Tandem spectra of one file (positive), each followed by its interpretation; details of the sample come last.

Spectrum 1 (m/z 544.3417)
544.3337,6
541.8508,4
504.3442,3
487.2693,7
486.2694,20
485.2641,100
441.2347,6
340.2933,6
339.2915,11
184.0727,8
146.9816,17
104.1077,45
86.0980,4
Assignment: Level 3: C26H52NO7P | [M+Na]+ | LPC 18:1 or isomer. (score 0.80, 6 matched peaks). tR 6.6 min.
Peak formulas, by exact mass: m/z 544.3337 C26H52NNaO7P+ (precursor); m/z 485.2641 C23H43NaO7P+ (loss of C3H9N); m/z 339.2915 C21H39O3+; m/z 146.9816 C2H5NaO4P+; m/z 104.1077 C5H14NO+

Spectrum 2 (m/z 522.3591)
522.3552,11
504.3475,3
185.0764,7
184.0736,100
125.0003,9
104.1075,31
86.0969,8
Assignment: Level 3: LPC 18:1 | C26H52NO7P | [M+H]+. The chain is known only by its carbons and double bonds. tR 6.6 min.
Peak formulas, by exact mass: m/z 522.3552 C26H53NO7P+ (precursor); m/z 125.0003 C2H6O4P+; m/z 104.1075 C5H14NO+; m/z 86.0969 C5H12N+

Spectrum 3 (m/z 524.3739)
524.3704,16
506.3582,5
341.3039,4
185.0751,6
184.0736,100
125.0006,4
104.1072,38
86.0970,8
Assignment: Level 3: LPC 18:0 | C26H54NO7P | [M+H]+. tR 7.1 min.
Peak formulas, by exact mass: m/z 524.3704 C26H55NO7P+ (precursor); m/z 125.0006 C2H6O4P+; m/z 104.1072 C5H14NO+; m/z 86.0970 C5H12N+

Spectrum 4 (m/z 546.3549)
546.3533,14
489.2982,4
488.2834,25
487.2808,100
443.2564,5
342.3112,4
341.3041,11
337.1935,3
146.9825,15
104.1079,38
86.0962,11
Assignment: Lipid LPC 18:0 (C26H54NO7P, [M+Na]+), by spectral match. Belongs to lysophosphatidylcholine. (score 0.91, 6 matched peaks). tR 7.1 min.
Peak formulas, by exact mass: m/z 546.3533 C26H54NNaO7P+ (precursor); m/z 487.2808 C23H45NaO7P+ (loss of C3H9N); m/z 146.9825 C2H5NaO4P+; m/z 104.1079 C5H14NO+; m/z 86.0962 C5H12N+

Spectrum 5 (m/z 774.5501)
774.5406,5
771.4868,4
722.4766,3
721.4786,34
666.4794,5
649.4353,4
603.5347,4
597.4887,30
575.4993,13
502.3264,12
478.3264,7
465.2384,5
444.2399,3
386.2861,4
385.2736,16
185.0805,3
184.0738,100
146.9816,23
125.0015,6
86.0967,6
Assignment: The ion is C45H77NO7P+. Likely class: Glycerophospholipids. Estimated probability 0.91. tR 8.2 min.
Peak formulas, by exact mass: m/z 774.5406 C45H77NO7P+ (precursor); m/z 386.2861 C28H36N+; m/z 86.0967 C5H12N+

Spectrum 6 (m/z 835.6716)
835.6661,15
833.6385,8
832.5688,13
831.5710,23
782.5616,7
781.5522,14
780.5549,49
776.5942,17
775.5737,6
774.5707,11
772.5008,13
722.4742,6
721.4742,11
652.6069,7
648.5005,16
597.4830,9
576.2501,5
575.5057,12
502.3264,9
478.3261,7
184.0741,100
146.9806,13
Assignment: The ion is C47H93N2NaO6P+. Estimated probability 0.93. tR 8.3 min.
Peak formulas, by exact mass: m/z 835.6661 C47H93N2NaO6P+ (precursor); m/z 776.5942 C44H84NNaO6P+ (loss of C3H9N); m/z 502.3264 C24H50NNaO6P+; m/z 478.3261 C22H50NNaO6P+

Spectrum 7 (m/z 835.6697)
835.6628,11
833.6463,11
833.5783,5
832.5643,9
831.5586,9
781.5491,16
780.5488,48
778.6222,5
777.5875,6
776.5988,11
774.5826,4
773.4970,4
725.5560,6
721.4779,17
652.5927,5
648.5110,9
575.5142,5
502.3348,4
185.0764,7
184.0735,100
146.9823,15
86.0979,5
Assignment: The ion is C47H93N2NaO6P+. Likely class: Sphingolipids. Estimated probability 0.93. tR 8.4 min.
Peak formulas, by exact mass: m/z 835.6628 C47H93N2NaO6P+ (precursor); m/z 777.5875 C43H83N2NaO6P+ (loss of C4H10); m/z 776.5988 C44H84NNaO6P+ (loss of C3H9N); m/z 725.5560 C39H79N2NaO6P+ (loss of C8H14); m/z 648.5110 C37H72NNaO4P+ (loss of C10H21NO2); m/z 146.9823 C2H5NaO4P+

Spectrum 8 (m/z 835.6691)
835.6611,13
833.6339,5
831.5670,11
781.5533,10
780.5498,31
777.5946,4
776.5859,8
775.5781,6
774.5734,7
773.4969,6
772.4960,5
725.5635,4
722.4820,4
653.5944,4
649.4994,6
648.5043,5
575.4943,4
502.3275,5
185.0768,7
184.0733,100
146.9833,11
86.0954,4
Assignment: The ion is C47H93N2NaO6P+. Likely class: Sphingolipids. Estimated probability 0.93. tR 8.4 min.
Peak formulas, by exact mass: m/z 835.6611 C47H93N2NaO6P+ (precursor); m/z 502.3275 C24H50NNaO6P+

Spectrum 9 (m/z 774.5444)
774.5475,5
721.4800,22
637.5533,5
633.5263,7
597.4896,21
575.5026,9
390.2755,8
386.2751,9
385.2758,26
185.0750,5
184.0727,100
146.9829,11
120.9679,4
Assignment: The ion is C43H78NNaO7P+. Likely class: Glycerophospholipids. Another ion of the same compound would help confirm this. Estimated probability 0.94. tR 8.5 min.
Peak formulas, by exact mass: m/z 774.5475 C43H78NNaO7P+ (precursor); m/z 637.5533 C41H74NaO3+ (loss of C2H4NO4P); m/z 390.2755 C18H42NNaO4P+; m/z 385.2758 C25H37O3+; m/z 146.9829 C2H5NaO4P+; m/z 120.9679 C2H2O4P+

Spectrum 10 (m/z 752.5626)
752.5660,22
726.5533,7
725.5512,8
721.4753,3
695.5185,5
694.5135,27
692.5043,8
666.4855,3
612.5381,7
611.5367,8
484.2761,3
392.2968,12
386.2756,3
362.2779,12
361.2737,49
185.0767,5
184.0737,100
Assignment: The ion is C43H79NO7P+. Likely class: Glycerophospholipids. Estimated probability 0.98. tR 8.5 min.
Peak formulas, by exact mass: m/z 752.5660 C43H79NO7P+ (precursor); m/z 725.5512 C42H78O7P+ (loss of HCN); m/z 692.5043 C40H71NO6P+ (loss of C3H8O); m/z 612.5381 C40H70NO3+ (loss of C3H9O4P); m/z 392.2968 C27H38NO+; m/z 361.2737 C23H37O3+

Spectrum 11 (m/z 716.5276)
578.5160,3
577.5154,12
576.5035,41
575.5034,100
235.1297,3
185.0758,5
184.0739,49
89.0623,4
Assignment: The ion is C39H75NO8P+. Estimated probability 1.00. tR 8.7 min.
Peak formulas, by exact mass: m/z 575.5034 C37H67O4+ (loss of C2H8NO4P)

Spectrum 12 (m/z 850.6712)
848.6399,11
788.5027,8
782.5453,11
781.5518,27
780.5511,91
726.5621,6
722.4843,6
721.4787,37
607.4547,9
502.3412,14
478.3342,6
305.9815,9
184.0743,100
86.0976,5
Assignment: Level 3: PC O-42:5 | C50H92NO7P | [M+H]+. tR 8.7 min.
Peak formulas, by exact mass: m/z 86.0976 C5H12N+

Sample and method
Sample origin: Homo sapiens
MS platform: maXis
Sample: material: blood serum; clinical group: inflammatory bowel disease
Dataset: IBD 200 Human Fecal and Serum Samples 020520
